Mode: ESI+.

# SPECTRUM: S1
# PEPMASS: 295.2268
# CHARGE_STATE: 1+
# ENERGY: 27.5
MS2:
55.0552/56% [C4H7+]|67.0551/100% [C5H7+]|69.0707/39% [C5H9+]|
71.0864/42% [C5H11+]|79.0551/53% [C6H7+]|81.0707/70% [C6H9+]|
91.0549/37% [C7H7+]|93.0704/68% [C7H9+]|95.0862/42% [C7H11+]|
97.1018/23% [C7H13+]|99.0810/43% [C6H11O+]|105.0704/32% [C8H9+]|
107.0859/40% [C8H11+]|109.1016/28% [C8H13+]|119.0859/23% [C9H11+]|
121.1016/22% [C9H13+]|133.1013/24% [C10H13+]|135.1168/21% [C10H15+]|
151.1121/30% [C10H15O+]|179.1433/20% [C12H19O+]|277.2166/92% [C18H29O2+ (loss of H2O)]|
295.2263/31% [precursor]
Assignment: Composition C18H31O3+; not identified further. Confidence 1.00.

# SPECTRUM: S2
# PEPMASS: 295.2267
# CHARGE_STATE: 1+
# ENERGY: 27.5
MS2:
55.0187/40% [C3H3O+]|55.0551/69% [C4H7+]|67.0551/86% [C5H7+]|
69.0707/40% [C5H9+]|79.0549/67% [C6H7+]|81.0706/100% [C6H9+]|
83.0862/46% [C6H11+]|91.0549/54% [C7H7+]|93.0705/80% [C7H9+]|
95.0497/26% [C6H7O+]|95.0861/69% [C7H11+]|105.0704/38% [C8H9+]|
107.0860/40% [C8H11+]|109.1016/23% [C8H13+]|111.0809/44% [C7H11O+]|
119.0858/24% [C9H11+]|121.1014/30% [C9H13+]|133.1012/35% [C10H13+]|
135.1170/22% [C10H15+]|147.1169/23% [C11H15+]|277.2164/96% [C18H29O2+ (loss of H2O)]|
295.2269/90% [precursor]
Assignment: Composition C18H31O3+; not identified further. Confidence 1.00.

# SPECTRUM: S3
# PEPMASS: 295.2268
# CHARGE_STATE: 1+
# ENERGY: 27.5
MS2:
55.0187/41% [C3H3O+]|55.0551/58% [C4H7+]|67.0551/88% [C5H7+]|
69.0707/35% [C5H9+]|71.0864/35% [C5H11+]|79.0550/60% [C6H7+]|
81.0706/77% [C6H9+]|83.0499/25% [C5H7O+]|83.0862/33% [C6H11+]|
91.0549/43% [C7H7+]|93.0705/60% [C7H9+]|95.0862/52% [C7H11+]|
99.0809/32% [C6H11O+]|105.0704/36% [C8H9+]|107.0860/34% [C8H11+]|
109.1016/24% [C8H13+]|111.0809/40% [C7H11O+]|119.0858/26% [C9H11+]|
147.1169/27% [C11H15+]|151.1119/39% [C10H15O+]|277.2165/100% [C18H29O2+ (loss of H2O)]|
295.2269/63% [precursor]
Assignment: Composition C18H31O3+; not identified further. Confidence 1.00.

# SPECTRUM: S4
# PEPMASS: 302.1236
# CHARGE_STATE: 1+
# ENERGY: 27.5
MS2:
67.0552/9% [C5H7+]|69.0343/12% [C4H5O+]|70.0660/21% [C4H8N+]|
72.0816/32% [C4H10N+]|79.0547/10% [C6H7+]|81.0342/15% [C5H5O+]|
81.0707/10% [C6H9+]|84.0450/9% [C4H6NO+]|85.0291/60% [C4H5O2+]|
86.0971/41% [C5H12N+]|97.0290/100% [C5H5O2+]|110.0608/10% [C6H8NO+]|
127.0393/15% [C6H7O3+]|136.0758/16% [C8H10NO+]|140.0707/38% [C7H10NO2+]|
152.0708/20% [C8H10NO2+]|164.0707/19% [C9H10NO2+]|170.0812/10% [C8H12NO3+]|
172.0431/14%|178.0866/14% [C10H12NO2+]|182.0814/55% [C9H12NO3+]|
206.0815/26% [C11H12NO3+ (loss of C2H8O4)]
Assignment: Ion C13H20NO7+, likely [M+H]+ of C13H19NO7; structure open. Confidence 0.94.
Structure candidates for C13H19NO7 [M+H]+, most likely first: CCC1=C(C)C(=O)N(C2OC(CO)C(O)C(O)C2O)C1=O 0.35; none of these 0.65

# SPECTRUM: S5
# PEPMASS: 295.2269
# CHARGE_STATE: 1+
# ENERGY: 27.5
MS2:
55.0188/42% [C3H3O+]|55.0552/64% [C4H7+]|67.0551/90% [C5H7+]|
69.0707/43% [C5H9+]|71.0864/28% [C5H11+]|79.0550/63% [C6H7+]|
81.0706/88% [C6H9+]|83.0498/25% [C5H7O+]|83.0863/39% [C6H11+]|
91.0548/50% [C7H7+]|93.0705/77% [C7H9+]|95.0498/25% [C6H7O+]|
95.0862/55% [C7H11+]|99.0810/27% [C6H11O+]|105.0703/37% [C8H9+]|
107.0860/47% [C8H11+]|109.1018/31% [C8H13+]|111.0810/46% [C7H11O+]|
119.0859/25% [C9H11+]|133.1012/32% [C10H13+]|277.2165/100% [C18H29O2+ (loss of H2O)]|
295.2269/63% [precursor]
Assignment: Composition C18H31O3+; not identified further. Confidence 1.00.

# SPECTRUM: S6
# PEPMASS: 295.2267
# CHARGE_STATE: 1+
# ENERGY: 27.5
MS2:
55.0552/21% [C4H7+]|67.0551/59% [C5H7+]|69.0707/16% [C5H9+]|
70.0051/15%|71.0863/45% [C5H11+]|79.0549/42% [C6H7+]|
81.0706/49% [C6H9+]|83.0862/12% [C6H11+]|91.0548/28% [C7H7+]|
93.0705/66% [C7H9+]|95.0861/35% [C7H11+]|97.0655/12% [C6H9O+]|
99.0809/29% [C6H11O+]|105.0705/19% [C8H9+]|107.0860/31% [C8H11+]|
109.1016/19% [C8H13+]|119.0860/19% [C9H11+]|121.1017/28% [C9H13+]|
135.1170/36% [C10H15+]|151.1118/14% [C10H15O+]|179.1432/100% [C12H19O+]|
277.2170/38% [C18H29O2+ (loss of H2O)]
Assignment: Ion C18H31O3+, likely [M+H]+ of C18H30O3; structure open. Confidence 0.74.

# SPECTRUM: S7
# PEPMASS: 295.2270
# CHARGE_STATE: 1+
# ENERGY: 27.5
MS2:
55.0552/63% [C4H7+]|67.0551/94% [C5H7+]|69.0707/51% [C5H9+]|
79.0549/65% [C6H7+]|81.0706/100% [C6H9+]|83.0498/25% [C5H7O+]|
83.0862/29% [C6H11+]|91.0548/45% [C7H7+]|93.0705/92% [C7H9+]|
95.0861/63% [C7H11+]|97.0654/26% [C6H9O+]|105.0703/48% [C8H9+]|
107.0860/39% [C8H11+]|109.1017/26% [C8H13+]|119.0859/24% [C9H11+]|
121.1015/34% [C9H13+]|133.0651/80% [C9H9O+]|133.1014/28% [C10H13+]|
135.1170/27% [C10H15+]|139.1118/21% [C9H15O+]|277.2165/75% [C18H29O2+ (loss of H2O)]|
295.2275/54% [precursor]
Assignment: Composition C18H31O3+; not identified further. Confidence 1.00.

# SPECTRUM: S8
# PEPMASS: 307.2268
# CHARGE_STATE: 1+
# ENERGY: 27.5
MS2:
55.0551/10% [C4H7+]|67.0551/22% [C5H7+]|69.0707/10% [C5H9+]|
79.0549/12% [C6H7+]|81.0706/29% [C6H9+]|83.0862/5% [C6H11+]|
91.0549/11% [C7H7+]|93.0705/12% [C7H9+]|95.0498/9% [C6H7O+]|
95.0861/19% [C7H11+]|97.0655/7% [C6H9O+]|105.0704/10% [C8H9+]|
107.0496/8% [C7H7O+]|107.0860/7% [C8H11+]|109.1015/6% [C8H13+]|
119.0859/6% [C9H11+]|121.0651/5% [C8H9O+]|121.1015/5% [C9H13+]|
131.0856/7% [C10H11+]|133.1015/6% [C10H13+]|275.2005/11% [C18H27O2+ (loss of CH4O)]|
307.2271/100% [precursor]
Assignment: Composition C19H31O3+; not identified further. Confidence 1.00.

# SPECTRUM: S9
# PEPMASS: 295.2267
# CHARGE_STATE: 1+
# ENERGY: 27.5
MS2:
55.0551/25% [C4H7+]|57.0344/23% [C3H5O+]|67.0551/61% [C5H7+]|
69.0344/18% [C4H5O+]|69.0707/18% [C5H9+]|71.0500/41% [C4H7O+]|
79.0549/45% [C6H7+]|81.0706/100% [C6H9+]|91.0548/30% [C7H7+]|
93.0704/58% [C7H9+]|95.0861/70% [C7H11+]|105.0703/28% [C8H9+]|
107.0860/42% [C8H11+]|109.1016/26% [C8H13+]|119.0858/25% [C9H11+]|
121.1014/45% [C9H13+]|131.0856/20% [C10H11+]|133.1015/21% [C10H13+]|
135.1169/25% [C10H15+]|173.1324/20%|259.2053/19%|
277.2164/62% [C18H29O2+ (loss of H2O)]
Assignment: Composition C18H31O3+; not identified further. Confidence 1.00.

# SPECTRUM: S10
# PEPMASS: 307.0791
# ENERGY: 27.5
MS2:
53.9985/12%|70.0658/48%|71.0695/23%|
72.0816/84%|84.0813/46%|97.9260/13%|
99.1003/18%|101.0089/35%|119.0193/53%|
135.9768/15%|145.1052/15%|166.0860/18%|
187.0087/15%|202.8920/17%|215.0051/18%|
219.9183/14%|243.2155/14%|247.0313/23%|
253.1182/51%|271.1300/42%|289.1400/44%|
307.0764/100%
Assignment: Not annotated.

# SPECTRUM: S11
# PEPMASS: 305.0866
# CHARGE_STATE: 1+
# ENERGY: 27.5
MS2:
55.0552/14% [C4H7+]|57.0344/17% [C3H5O+]|67.0552/16% [C5H7+]|
69.0343/16% [C4H5O+]|71.0137/15% [C3H3O2+]|71.0500/21% [C4H7O+]|
73.0293/13% [C3H5O2+]|75.0449/10% [C3H7O2+]|79.0548/7% [C6H7+]|
81.0705/9% [C6H9+]|83.0499/32% [C5H7O+]|85.0291/100% [C4H5O2+]|
93.0704/10% [C7H9+]|95.0499/14% [C6H7O+]|97.0291/9% [C5H5O2+]|
111.0446/21% [C6H7O2+]|129.0548/17% [C6H9O3+]|147.0652/8% [C6H11O4+]|
157.0498/13% [C7H9O4+]|159.0290/7% [C6H7O5+]|183.0287/7% [C8H7O5+]|
201.0393/13% [C8H9O6+]
Assignment: Composition C12H17O9+; not identified further. Confidence 0.99.

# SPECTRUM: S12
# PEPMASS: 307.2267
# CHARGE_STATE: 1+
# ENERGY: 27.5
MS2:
55.0551/24% [C4H7+]|67.0551/52% [C5H7+]|69.0707/25% [C5H9+]|
79.0550/43% [C6H7+]|81.0706/79% [C6H9+]|91.0549/40% [C7H7+]|
93.0705/42% [C7H9+]|95.0497/36% [C6H7O+]|95.0861/43% [C7H11+]|
105.0704/44% [C8H9+]|107.0860/26% [C8H11+]|109.0654/21% [C7H9O+]|
109.1016/19% [C8H13+]|119.0859/38% [C9H11+]|121.1014/18% [C9H13+]|
123.0807/22% [C8H11O+]|131.0858/18% [C10H11+]|133.1014/28% [C10H13+]|
145.1012/18% [C11H13+]|147.1169/22% [C11H15+]|275.2008/100% [C18H27O2+ (loss of CH4O)]|
307.2273/36% [precursor]
Assignment: Composition C19H31O3+; not identified further. Confidence 1.00.
Structure candidates for C19H30O3 [M+H]+, most likely first: CCC=CCC1C(=O)C=CC1CCCCCCCC(=O)OC 0.10; none of these 0.90

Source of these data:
Species named by the depositors: Pterocarpus macrocarpus
MS platform: Q Exactive
Data set: Reference metabolome of Pterocarpus macrocarpus, several tissues, redundant spectra removed
